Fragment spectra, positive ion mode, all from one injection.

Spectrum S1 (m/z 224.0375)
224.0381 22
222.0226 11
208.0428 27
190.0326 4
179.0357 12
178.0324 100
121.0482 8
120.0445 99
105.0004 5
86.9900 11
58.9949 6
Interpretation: Fragment formulas: 178.0324 C9H8NOS+, 120.0445 C7H6NO+, 86.9900 C3H3OS+, 58.9949 C2H3S+. Level 3: C10H9NO3S | [M+H]+ | Dihydroaeruginoic acid or isomer | O=C(O)C1CSC(c2ccccc2O)=N1. Compound class: Organic acids and derivatives / Carboxylic acids and derivatives. Retention time: 840 s.

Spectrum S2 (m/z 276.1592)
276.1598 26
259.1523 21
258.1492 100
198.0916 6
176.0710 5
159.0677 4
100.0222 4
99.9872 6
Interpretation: Fragment formulas: 258.1492 C16H20NO2+, 198.0916 C13H12NO+, 176.0710 C10H10NO2+. Likely formula C16H21NO3 ([M+H]+, ion C16H22NO3+). Likely class: Quinolines and derivatives. Retention time: 842 s.

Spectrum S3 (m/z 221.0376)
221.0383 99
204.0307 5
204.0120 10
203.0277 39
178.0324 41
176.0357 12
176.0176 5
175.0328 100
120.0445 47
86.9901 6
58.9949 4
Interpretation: Main product ions: 178.0324 C9H8NOS+, 175.0328 C9H7N2S+, 120.0445 C7H6NO+. Likely formula C10H8N2O2S ([M+H]+, ion C10H9N2O2S+). Retention time: 849 s.

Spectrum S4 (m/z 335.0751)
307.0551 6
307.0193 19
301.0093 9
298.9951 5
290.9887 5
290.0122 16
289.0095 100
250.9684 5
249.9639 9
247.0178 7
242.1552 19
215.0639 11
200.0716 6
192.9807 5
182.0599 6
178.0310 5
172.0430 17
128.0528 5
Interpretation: Unknown. Retention time: 852 s.

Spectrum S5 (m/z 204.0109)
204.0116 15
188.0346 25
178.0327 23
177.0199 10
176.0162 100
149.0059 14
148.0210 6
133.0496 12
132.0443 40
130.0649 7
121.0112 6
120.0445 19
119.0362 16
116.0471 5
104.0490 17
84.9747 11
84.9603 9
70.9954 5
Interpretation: Peaks explained: 176.0162 C9H6NOS+, 149.0059 C8H5OS+, 132.0443 C8H6NO+, 104.0490 C7H6N+. Composition C10H6NO2S+; not identified further. Retention time: 874 s.

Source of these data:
Sample origin: Pseudomonas aeruginosa
Mass spectrometer: maXis
Preparation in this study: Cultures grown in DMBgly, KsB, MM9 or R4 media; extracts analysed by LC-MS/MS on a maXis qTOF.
Run details: strain: TUEPA; medium: DMBgly
Study: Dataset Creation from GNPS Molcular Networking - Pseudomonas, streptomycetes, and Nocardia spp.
